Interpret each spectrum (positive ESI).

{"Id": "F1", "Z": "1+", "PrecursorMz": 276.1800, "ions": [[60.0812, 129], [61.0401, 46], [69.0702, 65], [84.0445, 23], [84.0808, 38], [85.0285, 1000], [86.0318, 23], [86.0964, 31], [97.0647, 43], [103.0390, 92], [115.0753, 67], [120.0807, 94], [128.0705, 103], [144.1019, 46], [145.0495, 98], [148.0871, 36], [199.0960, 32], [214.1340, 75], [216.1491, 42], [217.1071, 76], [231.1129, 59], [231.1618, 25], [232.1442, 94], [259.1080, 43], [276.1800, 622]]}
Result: Lipid: CAR 6:0;O (C13H25NO5, [M+H]+). The places of the oxygens and of any double bond are not determined. Eluted at 63 s.

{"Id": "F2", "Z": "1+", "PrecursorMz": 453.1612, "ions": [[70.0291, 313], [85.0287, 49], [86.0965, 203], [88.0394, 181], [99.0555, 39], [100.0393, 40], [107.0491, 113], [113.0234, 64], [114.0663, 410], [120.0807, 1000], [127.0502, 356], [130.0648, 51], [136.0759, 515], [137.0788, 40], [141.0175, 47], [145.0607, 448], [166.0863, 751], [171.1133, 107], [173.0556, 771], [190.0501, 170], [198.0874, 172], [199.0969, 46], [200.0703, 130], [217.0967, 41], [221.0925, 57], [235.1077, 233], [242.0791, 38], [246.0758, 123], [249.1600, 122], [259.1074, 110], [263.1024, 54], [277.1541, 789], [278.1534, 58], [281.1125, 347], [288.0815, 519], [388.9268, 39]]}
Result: Assigned ions: 288.0815 C10H14N3O7+, 277.1541 C15H21N2O3+, 173.0556 C6H9N2O4+, 166.0863 C9H12NO2+, 136.0759 C8H10NO+, 120.0807 C8H10N+. Ion C19H25N4O9+, likely [M+H]+ of C19H24N4O9; structure open. Eluted at 70 s.
Ranked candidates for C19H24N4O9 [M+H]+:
NCC(=O)NC(CC(=O)O)C(=O)NC(CC(=O)O)C(=O)NC(Cc1ccccc1)C(=O)O (in silico), p=7%
NC(CC(=O)O)C(=O)NCC(=O)NC(CC(=O)O)C(=O)NC(Cc1ccccc1)C(=O)O (in silico), p=4%
not listed, p=89%

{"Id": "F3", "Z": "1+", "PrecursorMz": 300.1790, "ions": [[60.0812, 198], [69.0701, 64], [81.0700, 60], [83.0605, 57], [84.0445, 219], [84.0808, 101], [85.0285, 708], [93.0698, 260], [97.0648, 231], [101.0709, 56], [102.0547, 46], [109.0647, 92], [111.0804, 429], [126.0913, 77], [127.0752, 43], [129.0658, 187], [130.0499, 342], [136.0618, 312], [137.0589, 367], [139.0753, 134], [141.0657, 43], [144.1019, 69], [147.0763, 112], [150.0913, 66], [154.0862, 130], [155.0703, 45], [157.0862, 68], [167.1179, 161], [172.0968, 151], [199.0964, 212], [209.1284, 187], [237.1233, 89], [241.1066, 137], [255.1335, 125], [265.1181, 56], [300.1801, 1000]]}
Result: Lipid: CAR 8:2;O (C15H25NO5, [M+H]+). The places of the oxygens and of any double bond are not determined. Eluted at 64 s.

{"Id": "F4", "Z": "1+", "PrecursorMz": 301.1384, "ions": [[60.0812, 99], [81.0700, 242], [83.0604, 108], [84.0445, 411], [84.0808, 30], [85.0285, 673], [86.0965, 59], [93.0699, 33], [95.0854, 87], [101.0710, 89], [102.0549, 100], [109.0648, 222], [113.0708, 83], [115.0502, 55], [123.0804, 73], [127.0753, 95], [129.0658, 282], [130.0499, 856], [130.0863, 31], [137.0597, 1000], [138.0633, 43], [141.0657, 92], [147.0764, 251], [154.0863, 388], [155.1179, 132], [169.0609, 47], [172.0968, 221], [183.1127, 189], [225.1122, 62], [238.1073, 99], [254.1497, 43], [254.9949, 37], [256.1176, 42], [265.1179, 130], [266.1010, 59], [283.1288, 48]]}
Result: Ion C13H21N2O6+, likely [M+H]+ of C13H20N2O6; structure open. Eluted at 75 s.

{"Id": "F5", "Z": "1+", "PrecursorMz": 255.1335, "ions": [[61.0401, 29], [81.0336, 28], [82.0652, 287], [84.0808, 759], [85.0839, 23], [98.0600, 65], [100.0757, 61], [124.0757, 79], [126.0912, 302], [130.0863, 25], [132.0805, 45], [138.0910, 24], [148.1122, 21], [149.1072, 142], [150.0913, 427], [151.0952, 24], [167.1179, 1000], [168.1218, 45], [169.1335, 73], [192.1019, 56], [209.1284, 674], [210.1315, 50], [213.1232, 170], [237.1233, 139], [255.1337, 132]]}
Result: Peaks explained: 209.1284 C11H17N2O2+, 167.1179 C9H15N2O+, 150.0913 C9H12NO+, 84.0808 C5H10N+. Ion formula C12H19N2O4+; adduct and structure open. Eluted at 66 s.

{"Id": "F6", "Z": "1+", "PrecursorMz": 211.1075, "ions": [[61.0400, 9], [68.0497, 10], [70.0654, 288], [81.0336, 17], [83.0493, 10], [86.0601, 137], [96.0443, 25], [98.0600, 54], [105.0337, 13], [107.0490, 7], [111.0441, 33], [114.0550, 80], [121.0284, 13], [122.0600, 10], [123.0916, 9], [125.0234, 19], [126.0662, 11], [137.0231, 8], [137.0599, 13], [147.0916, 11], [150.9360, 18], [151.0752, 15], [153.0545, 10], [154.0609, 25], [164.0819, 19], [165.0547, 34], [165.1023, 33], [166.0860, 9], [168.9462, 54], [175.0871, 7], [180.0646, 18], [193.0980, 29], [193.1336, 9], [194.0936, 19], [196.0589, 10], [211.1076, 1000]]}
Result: Ion C10H15N2O3+, likely [M+H]+ of C10H14N2O3; structure open. Eluted at 72 s.
Ranked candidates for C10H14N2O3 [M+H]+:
Cyclic-Pro-hyp, O=C1C2CC(O)CN2C(=O)C2CCCN12, p=26%
not listed, p=74%

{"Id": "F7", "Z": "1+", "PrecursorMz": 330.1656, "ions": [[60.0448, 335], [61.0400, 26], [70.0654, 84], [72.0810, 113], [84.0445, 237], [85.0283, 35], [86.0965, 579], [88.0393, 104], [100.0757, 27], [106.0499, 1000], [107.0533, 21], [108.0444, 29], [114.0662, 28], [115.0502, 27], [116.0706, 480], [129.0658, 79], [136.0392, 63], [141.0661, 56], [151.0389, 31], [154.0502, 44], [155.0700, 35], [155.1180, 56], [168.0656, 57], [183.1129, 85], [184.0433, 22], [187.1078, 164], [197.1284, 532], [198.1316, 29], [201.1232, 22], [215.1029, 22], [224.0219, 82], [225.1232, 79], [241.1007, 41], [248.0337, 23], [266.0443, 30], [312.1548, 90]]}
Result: Peaks explained: 197.1284 C10H17N2O2+, 116.0706 C5H10NO2+, 106.0499 C3H8NO3+, 86.0965 C5H12N+, 84.0445 C4H6NO+, 60.0448 C2H6NO+. Ion formula C14H24N3O6+; adduct and structure open. Eluted at 62 s.

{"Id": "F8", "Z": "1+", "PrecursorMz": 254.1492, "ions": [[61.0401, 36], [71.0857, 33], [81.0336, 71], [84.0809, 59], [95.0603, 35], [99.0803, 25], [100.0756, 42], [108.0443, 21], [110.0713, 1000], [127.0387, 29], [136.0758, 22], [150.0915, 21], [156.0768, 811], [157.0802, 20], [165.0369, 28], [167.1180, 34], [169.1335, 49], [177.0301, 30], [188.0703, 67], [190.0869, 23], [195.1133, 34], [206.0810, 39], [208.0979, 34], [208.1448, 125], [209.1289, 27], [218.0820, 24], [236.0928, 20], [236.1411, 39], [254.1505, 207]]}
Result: [M+H]+ of C12H19N3O3; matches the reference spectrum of CCCCCC(=O)NC(Cc1c[nH]cn1)C(=O)O. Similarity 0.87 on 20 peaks. Eluted at 71 s.

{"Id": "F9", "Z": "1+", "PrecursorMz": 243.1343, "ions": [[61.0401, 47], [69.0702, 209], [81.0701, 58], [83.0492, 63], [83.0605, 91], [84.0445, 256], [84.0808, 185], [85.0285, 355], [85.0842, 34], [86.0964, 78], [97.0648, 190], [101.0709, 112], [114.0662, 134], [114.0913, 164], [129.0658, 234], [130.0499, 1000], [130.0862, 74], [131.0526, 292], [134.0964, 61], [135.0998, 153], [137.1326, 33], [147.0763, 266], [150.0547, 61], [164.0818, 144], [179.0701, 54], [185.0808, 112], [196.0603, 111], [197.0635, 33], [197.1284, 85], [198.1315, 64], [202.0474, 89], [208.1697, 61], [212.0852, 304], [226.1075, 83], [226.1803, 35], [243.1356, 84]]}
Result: Ion C11H19N2O4+, likely [M+H]+ of C11H18N2O4; structure open. Eluted at 81 s.

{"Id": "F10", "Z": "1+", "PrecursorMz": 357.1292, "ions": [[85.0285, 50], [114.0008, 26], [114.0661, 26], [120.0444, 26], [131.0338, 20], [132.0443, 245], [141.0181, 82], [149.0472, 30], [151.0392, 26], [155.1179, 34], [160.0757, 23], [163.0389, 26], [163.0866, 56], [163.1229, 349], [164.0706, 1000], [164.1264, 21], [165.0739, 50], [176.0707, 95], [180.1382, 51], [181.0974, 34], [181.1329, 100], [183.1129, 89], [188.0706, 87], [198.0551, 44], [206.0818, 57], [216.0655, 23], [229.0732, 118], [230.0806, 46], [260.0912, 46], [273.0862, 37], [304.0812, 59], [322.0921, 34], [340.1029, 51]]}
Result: Main product ions: 183.1129 C9H15N2O2+, 181.1329 C10H17N2O+, 176.0707 C10H10NO2+, 164.0706 C9H10NO2+, 163.1229 C10H15N2+, 132.0443 C8H6NO+. Ion C15H21N2O8+, likely [M+NH4]+ of C15H17NO8; structure open. Eluted at 64 s.
Ranked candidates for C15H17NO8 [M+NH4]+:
6-Hydroxy-5-methoxyindole glucuronide, COc1cc2cc[nH]c2cc1OC1OC(C(=O)O)C(O)C(O)C1O, p=10%
5-Hydroxy-6-methoxyindole glucuronide, COc1cc2[nH]ccc2cc1OC1OC(C(=O)O)C(O)C(O)C1O, p=4%
not listed, p=86%

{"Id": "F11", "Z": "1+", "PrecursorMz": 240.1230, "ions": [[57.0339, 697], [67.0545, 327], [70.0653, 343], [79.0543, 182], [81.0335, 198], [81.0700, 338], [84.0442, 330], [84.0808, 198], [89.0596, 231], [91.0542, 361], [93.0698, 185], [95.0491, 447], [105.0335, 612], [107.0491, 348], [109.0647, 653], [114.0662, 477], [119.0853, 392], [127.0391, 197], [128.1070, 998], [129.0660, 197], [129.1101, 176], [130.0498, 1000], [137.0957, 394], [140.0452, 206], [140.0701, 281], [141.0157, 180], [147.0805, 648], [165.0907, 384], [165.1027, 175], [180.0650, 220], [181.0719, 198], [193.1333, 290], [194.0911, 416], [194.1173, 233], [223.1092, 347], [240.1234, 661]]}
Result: Fragment formulas: 130.0498 C5H8NO3+, 128.1070 C7H14NO+. Ion C12H18NO4+, likely [M+H]+ of C12H17NO4; structure open. Eluted at 60 s.

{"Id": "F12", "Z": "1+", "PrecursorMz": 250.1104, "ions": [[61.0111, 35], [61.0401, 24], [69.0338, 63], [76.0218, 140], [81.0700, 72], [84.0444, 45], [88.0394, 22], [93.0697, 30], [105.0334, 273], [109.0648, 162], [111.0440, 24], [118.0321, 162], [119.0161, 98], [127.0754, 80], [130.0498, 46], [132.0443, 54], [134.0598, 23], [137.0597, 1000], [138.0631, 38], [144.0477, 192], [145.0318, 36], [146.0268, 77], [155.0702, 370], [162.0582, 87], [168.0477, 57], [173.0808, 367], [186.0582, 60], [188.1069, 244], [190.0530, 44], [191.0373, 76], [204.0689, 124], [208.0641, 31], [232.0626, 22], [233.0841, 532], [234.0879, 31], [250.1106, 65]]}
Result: Main product ions: 233.0841 C10H17O4S+, 173.0808 C8H13O4+, 155.0702 C8H11O3+, 144.0477 C6H10NOS+, 137.0597 C8H9O2+, 105.0334 C7H5O+. Tentative composition C10H20NO4S+. Eluted at 66 s.

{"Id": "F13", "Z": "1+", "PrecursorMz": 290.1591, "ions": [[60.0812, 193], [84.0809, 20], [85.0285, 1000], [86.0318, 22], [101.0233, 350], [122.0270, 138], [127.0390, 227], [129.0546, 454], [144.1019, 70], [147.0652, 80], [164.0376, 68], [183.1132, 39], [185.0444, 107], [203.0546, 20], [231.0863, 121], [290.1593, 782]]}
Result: [M+H]+ of CAR 6:1;O2, C13H23NO6 (rule-based lipid annotation). The places of the oxygens and of any double bond are not determined. Eluted at 63 s.

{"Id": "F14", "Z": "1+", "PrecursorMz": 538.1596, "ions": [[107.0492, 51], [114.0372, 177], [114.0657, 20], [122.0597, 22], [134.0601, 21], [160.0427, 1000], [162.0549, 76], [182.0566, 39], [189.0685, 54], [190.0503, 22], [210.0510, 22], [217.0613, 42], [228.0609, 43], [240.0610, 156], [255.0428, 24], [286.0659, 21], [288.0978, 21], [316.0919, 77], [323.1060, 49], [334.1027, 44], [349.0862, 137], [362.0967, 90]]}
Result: No annotation. Eluted at 78 s.

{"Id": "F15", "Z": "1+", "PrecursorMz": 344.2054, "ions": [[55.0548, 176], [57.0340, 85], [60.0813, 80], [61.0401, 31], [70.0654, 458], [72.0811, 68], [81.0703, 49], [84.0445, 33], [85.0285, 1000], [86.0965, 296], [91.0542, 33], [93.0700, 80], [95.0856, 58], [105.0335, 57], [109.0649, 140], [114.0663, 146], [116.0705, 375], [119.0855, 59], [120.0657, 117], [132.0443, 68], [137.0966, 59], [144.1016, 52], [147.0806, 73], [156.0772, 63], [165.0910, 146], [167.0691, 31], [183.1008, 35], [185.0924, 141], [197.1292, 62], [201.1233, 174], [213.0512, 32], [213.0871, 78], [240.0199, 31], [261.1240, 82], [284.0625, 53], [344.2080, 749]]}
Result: Main product ions: 116.0705 C5H10NO2+, 85.0285 C4H5O2+, 70.0654 C4H8N+. CAR 10:2;O2, C17H29NO6, [M+H]+; acylcarnitine by its class-specific fragments. Only the carbons, unsaturation and extra oxygens of the chain are known. Eluted at 84 s.

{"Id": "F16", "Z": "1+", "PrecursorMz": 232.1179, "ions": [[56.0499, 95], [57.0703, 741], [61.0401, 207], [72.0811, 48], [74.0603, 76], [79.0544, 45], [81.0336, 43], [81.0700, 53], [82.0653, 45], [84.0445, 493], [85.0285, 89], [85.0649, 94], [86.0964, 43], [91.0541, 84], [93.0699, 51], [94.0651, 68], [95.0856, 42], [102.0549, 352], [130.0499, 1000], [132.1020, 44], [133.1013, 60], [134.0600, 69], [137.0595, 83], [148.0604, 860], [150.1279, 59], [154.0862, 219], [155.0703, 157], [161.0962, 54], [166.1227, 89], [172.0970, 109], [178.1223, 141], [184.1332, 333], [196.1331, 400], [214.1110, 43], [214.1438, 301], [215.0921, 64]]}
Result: Ion C10H18NO5+, likely [M+H]+ of C10H17NO5; structure open. Likely class: Carboxylic acids and derivatives. Eluted at 71 s.
Ranked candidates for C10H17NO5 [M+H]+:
CC(C)CC(=O)NC(CCC(=O)O)C(=O)O, p=19%
2-(2-methylbutanoylamino)pentanedioic acid, CCC(C)C(=O)NC(CCC(=O)O)C(=O)O, p=10%
not listed, p=71%

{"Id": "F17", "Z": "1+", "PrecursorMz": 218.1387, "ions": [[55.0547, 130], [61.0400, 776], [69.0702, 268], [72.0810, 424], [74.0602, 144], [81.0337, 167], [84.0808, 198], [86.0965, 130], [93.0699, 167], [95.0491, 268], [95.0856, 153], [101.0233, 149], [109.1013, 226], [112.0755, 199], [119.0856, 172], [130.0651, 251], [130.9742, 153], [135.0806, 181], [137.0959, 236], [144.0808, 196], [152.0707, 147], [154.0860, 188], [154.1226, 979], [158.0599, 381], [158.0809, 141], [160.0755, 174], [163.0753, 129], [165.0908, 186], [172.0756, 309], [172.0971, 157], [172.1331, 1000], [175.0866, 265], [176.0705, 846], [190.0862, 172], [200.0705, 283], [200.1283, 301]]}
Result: Ion formula C10H20NO4+; adduct and structure open. Eluted at 68 s.

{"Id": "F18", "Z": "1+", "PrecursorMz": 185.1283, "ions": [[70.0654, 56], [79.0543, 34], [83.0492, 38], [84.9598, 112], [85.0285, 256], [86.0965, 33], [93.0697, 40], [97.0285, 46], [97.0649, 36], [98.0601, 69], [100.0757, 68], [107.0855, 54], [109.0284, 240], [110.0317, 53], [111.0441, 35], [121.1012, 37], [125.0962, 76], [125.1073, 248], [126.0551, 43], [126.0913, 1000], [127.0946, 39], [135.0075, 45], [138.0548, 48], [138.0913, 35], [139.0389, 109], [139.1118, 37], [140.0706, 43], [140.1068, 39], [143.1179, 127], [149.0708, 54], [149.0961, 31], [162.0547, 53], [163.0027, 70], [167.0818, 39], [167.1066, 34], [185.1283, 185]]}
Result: Ion C9H17N2O2+, likely [M+H]+ of C9H16N2O2; structure open. Eluted at 70 s.
Ranked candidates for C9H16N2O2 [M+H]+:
N-[3-(2-oxopyrrolidin-1-yl)propyl]acetamide, CC(=O)NCCCN1CCCC1=O, p=48%
not listed, p=52%

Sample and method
Organism or sample type: Homo sapiens
Instrument: Q Exactive
Preparation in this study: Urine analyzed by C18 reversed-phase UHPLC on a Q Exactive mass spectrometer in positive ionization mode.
Clinical group: healthy
Method: C18 RP-UHPLC positive mode, Q Exactive
Material: urine
Data set: SEED Grants - - Urine
Keywords: GNPS, Urine, SEED Grants, Metabolomics
